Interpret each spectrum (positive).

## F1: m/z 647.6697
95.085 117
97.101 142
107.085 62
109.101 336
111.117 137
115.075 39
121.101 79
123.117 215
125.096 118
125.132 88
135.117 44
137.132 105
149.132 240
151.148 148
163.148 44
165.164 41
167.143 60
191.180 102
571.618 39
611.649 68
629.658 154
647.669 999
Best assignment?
Likely formula C44H86O2 ([M+H]+, ion C44H87O2+). tR 68.6 min.
Annotated peaks: 95.085 C7H11+; 97.101 C7H13+; 107.085 C8H11+; 109.101 C8H13+; 111.117 C8H15+; 115.075 C6H11O2+; 121.101 C9H13+; 123.117 C9H15+; 125.096 C8H13O+; 125.132 C9H17+; 135.117 C10H15+; 137.132 C10H17+; 149.132 C11H17+; 151.148 C11H19+; 163.148 C12H19+; 165.164 C12H21+; 167.143 C11H19O+; 191.180 C14H23+; 571.618 C41H79+; 611.649 C44H83+; 629.658 C44H85O+; 647.669 precursor

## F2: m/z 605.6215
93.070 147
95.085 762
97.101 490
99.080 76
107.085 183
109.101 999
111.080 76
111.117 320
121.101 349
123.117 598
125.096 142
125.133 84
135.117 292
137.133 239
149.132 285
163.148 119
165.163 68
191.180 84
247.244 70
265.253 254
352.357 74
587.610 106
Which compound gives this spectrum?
Likely formula C41H80O2 ([M+H]+, ion C41H81O2+). tR 67.5 min.
Annotated peaks: 93.070 C7H9+; 95.085 C7H11+; 97.101 C7H13+; 99.080 C6H11O+; 107.085 C8H11+; 109.101 C8H13+; 111.080 C7H11O+; 111.117 C8H15+; 121.101 C9H13+; 123.117 C9H15+; 125.096 C8H13O+; 125.133 C9H17+; 135.117 C10H15+; 137.133 C10H17+; 149.132 C11H17+; 163.148 C12H19+; 165.163 C12H21+; 191.180 C14H23+; 265.253 C18H33O+; 587.610 C41H79O+

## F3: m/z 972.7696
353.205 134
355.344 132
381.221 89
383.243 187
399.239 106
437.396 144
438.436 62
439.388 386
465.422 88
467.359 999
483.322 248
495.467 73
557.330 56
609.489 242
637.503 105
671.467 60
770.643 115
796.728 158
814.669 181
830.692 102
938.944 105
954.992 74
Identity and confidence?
Unknown. tR 67.9 min.

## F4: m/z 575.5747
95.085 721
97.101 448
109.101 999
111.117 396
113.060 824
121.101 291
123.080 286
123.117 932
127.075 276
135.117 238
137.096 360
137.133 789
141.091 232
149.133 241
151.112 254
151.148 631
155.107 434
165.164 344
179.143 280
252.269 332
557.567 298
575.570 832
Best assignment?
Unassigned. tR 64.8 min.

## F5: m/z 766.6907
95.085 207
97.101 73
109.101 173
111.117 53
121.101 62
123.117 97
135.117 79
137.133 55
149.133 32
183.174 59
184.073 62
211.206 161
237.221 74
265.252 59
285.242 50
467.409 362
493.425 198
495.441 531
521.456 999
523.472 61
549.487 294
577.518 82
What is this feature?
[M+NH4]+ of TG 44:1, C47H88O6 (rule-based lipid annotation). tR 69.5 min.
Annotated peaks: 95.085 C7H11+; 97.101 C7H13+; 109.101 C8H13+; 111.117 C8H15+; 121.101 C9H13+; 123.117 C9H15+; 135.117 C10H15+; 137.133 C10H17+; 183.174 C12H23O+; 211.206 C14H27O+; 237.221 C16H29O+; 265.252 C18H33O+; 285.242 C17H33O3+; 467.409 C29H55O4+; 493.425 C31H57O4+; 495.441 C31H59O4+; 521.456 C33H61O4+; 523.472 C33H63O4+; 549.487 C35H65O4+; 577.518 C37H69O4+

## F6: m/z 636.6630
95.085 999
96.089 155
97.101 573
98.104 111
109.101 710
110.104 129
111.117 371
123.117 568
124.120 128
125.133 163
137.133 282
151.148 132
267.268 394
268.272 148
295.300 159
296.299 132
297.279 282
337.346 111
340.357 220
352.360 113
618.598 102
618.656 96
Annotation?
Ion formula C42H86NO2+; adduct and structure open. tR 67.6 min.
Annotated peaks: 95.085 C7H11+; 97.101 C7H13+; 109.101 C8H13+; 111.117 C8H15+; 123.117 C9H15+; 125.133 C9H17+; 137.133 C10H17+; 151.148 C11H19+; 267.268 C18H35O+; 295.300 C20H39O+; 297.279 C19H37O2+; 337.346 C23H45O+; 340.357 C22H46NO+; 618.656 C42H84NO+

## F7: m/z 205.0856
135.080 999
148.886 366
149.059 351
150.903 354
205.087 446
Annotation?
Ion formula C12H13O3+; adduct and structure open. tR 67.2 min.
Annotated peaks: 135.080 C9H11O+; 149.059 C9H9O2+; 205.087 precursor
Possible structures for C12H12O3 [M+H]+ (probability): 4-methoxy-7,8-dimethylchromen-2-one, COc1cc(=O)oc2c(C)c(C)ccc12 0.14; not listed 0.86

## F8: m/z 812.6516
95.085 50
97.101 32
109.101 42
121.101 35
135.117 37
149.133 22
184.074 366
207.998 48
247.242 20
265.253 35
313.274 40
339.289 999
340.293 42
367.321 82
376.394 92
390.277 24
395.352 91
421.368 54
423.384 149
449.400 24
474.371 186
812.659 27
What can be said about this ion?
Likely formula C47H90NO7P ([M+H]+, ion C47H91NO7P+). Class: Glycerophospholipids. tR 65.5 min.
Annotated peaks: 95.085 C7H11+; 109.101 C8H13+; 184.074 C5H15NO4P+; 339.289 C21H39O3+; 367.321 C23H43O3+; 376.394 C26H50N+; 395.352 C25H47O3+; 421.368 C27H49O3+; 423.384 C27H51O3+; 474.371 C26H53NO4P+; 812.659 precursor

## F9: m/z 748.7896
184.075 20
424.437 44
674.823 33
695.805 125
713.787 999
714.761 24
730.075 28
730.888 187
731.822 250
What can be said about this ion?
Unknown. tR 71.2 min.

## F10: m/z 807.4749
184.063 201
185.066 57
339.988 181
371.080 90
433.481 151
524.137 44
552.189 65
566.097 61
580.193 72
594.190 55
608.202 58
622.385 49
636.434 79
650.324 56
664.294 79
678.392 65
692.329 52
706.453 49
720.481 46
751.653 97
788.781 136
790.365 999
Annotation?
No confident match or formula. tR 67.1 min.

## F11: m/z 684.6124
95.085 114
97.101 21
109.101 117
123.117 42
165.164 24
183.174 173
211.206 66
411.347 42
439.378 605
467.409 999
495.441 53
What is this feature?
[M+NH4]+ of TG 38:0, C41H78O6 (rule-based lipid annotation). tR 66.8 min.
Annotated peaks: 95.085 C7H11+; 109.101 C8H13+; 123.117 C9H15+; 183.174 C12H23O+; 211.206 C14H27O+; 411.347 C25H47O4+; 439.378 C27H51O4+; 467.409 C29H55O4+; 495.441 C31H59O4+

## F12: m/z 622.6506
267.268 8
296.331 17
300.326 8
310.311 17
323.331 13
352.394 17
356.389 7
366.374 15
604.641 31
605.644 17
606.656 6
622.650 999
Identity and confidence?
Ion formula C41H84NO2+; adduct and structure open. tR 65.6 min.
Annotated peaks: 267.268 C18H35O+; 296.331 C20H42N+; 300.326 C19H42NO+; 310.311 C20H40NO+; 323.331 C22H43O+; 352.394 C24H50N+; 356.389 C23H50NO+; 366.374 C24H48NO+; 604.641 C41H82NO+; 622.650 precursor

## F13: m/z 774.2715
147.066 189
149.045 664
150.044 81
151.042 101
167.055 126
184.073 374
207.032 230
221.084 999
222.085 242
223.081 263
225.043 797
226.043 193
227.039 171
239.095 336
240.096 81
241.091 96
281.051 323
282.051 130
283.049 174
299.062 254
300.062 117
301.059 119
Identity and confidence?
Not annotated. tR 66.1 min.

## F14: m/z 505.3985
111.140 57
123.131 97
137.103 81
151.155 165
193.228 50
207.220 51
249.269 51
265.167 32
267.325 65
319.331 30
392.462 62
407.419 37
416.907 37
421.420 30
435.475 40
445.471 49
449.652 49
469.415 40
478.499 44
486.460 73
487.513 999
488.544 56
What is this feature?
Unassigned. tR 69.8 min.

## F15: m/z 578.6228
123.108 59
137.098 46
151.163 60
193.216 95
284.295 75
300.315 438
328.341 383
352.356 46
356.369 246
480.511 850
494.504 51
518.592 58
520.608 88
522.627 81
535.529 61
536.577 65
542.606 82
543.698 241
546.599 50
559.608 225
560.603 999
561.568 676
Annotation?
Not annotated. tR 68.0 min.

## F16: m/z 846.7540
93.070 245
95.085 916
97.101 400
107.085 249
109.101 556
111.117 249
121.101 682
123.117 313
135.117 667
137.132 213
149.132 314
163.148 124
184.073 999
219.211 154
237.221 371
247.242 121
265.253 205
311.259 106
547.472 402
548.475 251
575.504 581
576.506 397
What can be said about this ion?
Level 3: TG 50:3 | C53H96O6 | [M+NH4]+. tR 70.5 min.
Annotated peaks: 93.070 C7H9+; 95.085 C7H11+; 97.101 C7H13+; 107.085 C8H11+; 109.101 C8H13+; 111.117 C8H15+; 121.101 C9H13+; 123.117 C9H15+; 135.117 C10H15+; 137.132 C10H17+; 149.132 C11H17+; 163.148 C12H19+; 219.211 C16H27+; 237.221 C16H29O+; 247.242 C18H31+; 265.253 C18H33O+; 311.259 C19H35O3+; 547.472 C35H63O4+; 575.504 C37H67O4+

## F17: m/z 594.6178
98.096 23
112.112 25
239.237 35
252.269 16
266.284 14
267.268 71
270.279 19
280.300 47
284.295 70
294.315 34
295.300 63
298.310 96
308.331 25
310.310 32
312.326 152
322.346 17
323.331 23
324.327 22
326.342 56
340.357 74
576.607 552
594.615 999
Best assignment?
Likely formula C39H79NO2 ([M+H]+, ion C39H80NO2+). tR 65.6 min.
Annotated peaks: 98.096 C6H12N+; 112.112 C7H14N+; 239.237 C16H31O+; 267.268 C18H35O+; 280.300 C19H38N+; 284.295 C18H38NO+; 294.315 C20H40N+; 295.300 C20H39O+; 298.310 C19H40NO+; 308.331 C21H42N+; 310.310 C20H40NO+; 312.326 C20H42NO+; 323.331 C22H43O+; 326.342 C21H44NO+; 340.357 C22H46NO+; 576.607 C39H78NO+; 594.615 precursor

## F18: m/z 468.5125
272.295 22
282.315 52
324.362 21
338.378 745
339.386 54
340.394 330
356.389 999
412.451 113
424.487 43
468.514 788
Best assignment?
Likely formula C31H66NO ([M]+, ion C31H66NO+). tR 70.9 min.
Annotated peaks: 282.315 C19H40N+; 338.378 C23H48N+; 340.394 C23H50N+; 356.389 C23H50NO+; 412.451 C27H58NO+; 424.487 C29H62N+; 468.514 precursor

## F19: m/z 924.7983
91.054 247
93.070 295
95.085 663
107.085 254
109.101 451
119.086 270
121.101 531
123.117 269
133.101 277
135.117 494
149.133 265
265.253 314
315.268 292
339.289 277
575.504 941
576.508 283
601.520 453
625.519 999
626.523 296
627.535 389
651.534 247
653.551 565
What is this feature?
triacylglycerol; TG 56:6; C59H102O6; [M+NH4]+. tR 71.1 min.
Annotated peaks: 91.054 C7H7+; 93.070 C7H9+; 95.085 C7H11+; 107.085 C8H11+; 109.101 C8H13+; 119.086 C9H11+; 121.101 C9H13+; 123.117 C9H15+; 133.101 C10H13+; 135.117 C10H15+; 149.133 C11H17+; 265.253 C18H33O+; 315.268 C22H35O+; 339.289 C21H39O3+; 575.504 C37H67O4+; 601.520 C39H69O4+; 625.519 C41H69O4+; 627.535 C41H71O4+; 651.534 C43H71O4+; 653.551 C43H73O4+

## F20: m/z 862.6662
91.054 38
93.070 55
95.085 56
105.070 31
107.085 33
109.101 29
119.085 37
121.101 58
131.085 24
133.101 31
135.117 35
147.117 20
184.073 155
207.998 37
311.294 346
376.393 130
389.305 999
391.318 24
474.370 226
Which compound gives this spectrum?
Ion formula C51H93NO7P+; adduct and structure open. Class: Glycerophospholipids. tR 65.6 min.
Annotated peaks: 93.070 C7H9+; 95.085 C7H11+; 121.101 C9H13+; 184.073 C5H15NO4P+; 311.294 C20H39O2+; 376.393 C26H50N+; 389.305 C25H41O3+; 474.370 C26H53NO4P+

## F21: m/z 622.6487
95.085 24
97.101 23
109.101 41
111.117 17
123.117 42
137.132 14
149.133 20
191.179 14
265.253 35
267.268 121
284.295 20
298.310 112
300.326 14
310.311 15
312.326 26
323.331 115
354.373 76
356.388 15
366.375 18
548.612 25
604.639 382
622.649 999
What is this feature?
Likely formula C41H83NO2 ([M+H]+, ion C41H84NO2+). tR 67.5 min.
Annotated peaks: 95.085 C7H11+; 97.101 C7H13+; 109.101 C8H13+; 111.117 C8H15+; 123.117 C9H15+; 149.133 C11H17+; 265.253 C18H33O+; 267.268 C18H35O+; 284.295 C18H38NO+; 298.310 C19H40NO+; 310.311 C20H40NO+; 312.326 C20H42NO+; 323.331 C22H43O+; 354.373 C23H48NO+; 548.612 C38H78N+; 604.639 C41H82NO+; 622.649 precursor

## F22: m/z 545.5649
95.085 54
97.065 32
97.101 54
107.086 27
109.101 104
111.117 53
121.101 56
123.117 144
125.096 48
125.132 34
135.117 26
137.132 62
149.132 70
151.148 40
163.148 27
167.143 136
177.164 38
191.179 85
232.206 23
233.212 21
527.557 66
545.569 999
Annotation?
Best ion formula, uncertain: C38H73O+. Another ion of the same compound would help confirm this. tR 65.3 min.
Annotated peaks: 95.085 C7H11+; 97.065 C6H9O+; 97.101 C7H13+; 107.086 C8H11+; 109.101 C8H13+; 111.117 C8H15+; 121.101 C9H13+; 123.117 C9H15+; 125.096 C8H13O+; 125.132 C9H17+; 135.117 C10H15+; 137.132 C10H17+; 149.132 C11H17+; 151.148 C11H19+; 163.148 C12H19+; 167.143 C11H19O+; 177.164 C13H21+; 191.179 C14H23+; 527.557 C38H71+; 545.569 precursor

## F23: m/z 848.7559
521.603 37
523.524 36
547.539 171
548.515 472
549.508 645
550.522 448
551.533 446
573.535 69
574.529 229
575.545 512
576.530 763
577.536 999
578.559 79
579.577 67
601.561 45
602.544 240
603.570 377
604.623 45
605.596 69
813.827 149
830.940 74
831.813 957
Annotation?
Not annotated. tR 70.7 min.

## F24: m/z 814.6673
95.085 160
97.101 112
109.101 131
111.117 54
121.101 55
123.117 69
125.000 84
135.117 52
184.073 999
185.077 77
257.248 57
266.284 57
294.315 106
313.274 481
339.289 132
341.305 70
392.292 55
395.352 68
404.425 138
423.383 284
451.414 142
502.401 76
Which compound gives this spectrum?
Ion formula C47H93NO7P+; adduct and structure open. Class: Glycerophospholipids. tR 67.3 min.
Annotated peaks: 95.085 C7H11+; 97.101 C7H13+; 109.101 C8H13+; 111.117 C8H15+; 121.101 C9H13+; 123.117 C9H15+; 125.000 C2H6O4P+; 135.117 C10H15+; 184.073 C5H15NO4P+; 257.248 C16H33O2+; 266.284 C18H36N+; 294.315 C20H40N+; 313.274 C19H37O3+; 339.289 C21H39O3+; 341.305 C21H41O3+; 392.292 C20H43NO4P+; 395.352 C25H47O3+; 404.425 C28H54N+; 423.383 C27H51O3+; 451.414 C29H55O3+; 502.401 C28H57NO4P+

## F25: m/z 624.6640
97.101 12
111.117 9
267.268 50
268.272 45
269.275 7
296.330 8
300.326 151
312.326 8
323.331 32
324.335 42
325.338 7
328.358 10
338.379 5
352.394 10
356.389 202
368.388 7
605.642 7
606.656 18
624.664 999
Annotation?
Formula C41H85NO2 ([M+H]+), rings plus double bonds: 0. No structure assigned. tR 66.7 min.
Annotated peaks: 97.101 C7H13+; 111.117 C8H15+; 267.268 C18H35O+; 296.330 C20H42N+; 300.326 C19H42NO+; 323.331 C22H43O+; 328.358 C21H46NO+; 352.394 C24H50N+; 356.389 C23H50NO+; 606.656 C41H84NO+; 624.664 precursor

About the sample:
Organism or sample type: Homo sapiens
Mass spectrometer: LTQ Orbitrap Velos
Study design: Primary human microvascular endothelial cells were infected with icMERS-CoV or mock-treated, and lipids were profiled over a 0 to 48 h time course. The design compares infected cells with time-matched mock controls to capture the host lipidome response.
Extract: MPLEx chloroform phase (lipids)
Method: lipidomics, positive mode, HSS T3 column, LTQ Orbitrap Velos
Treatment: icMERS-CoV infection
Material: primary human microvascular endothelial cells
Time: 24 h
Data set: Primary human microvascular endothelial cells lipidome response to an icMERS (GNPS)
Keywords: omics, lipidomics, MERS-CoV
MassIVE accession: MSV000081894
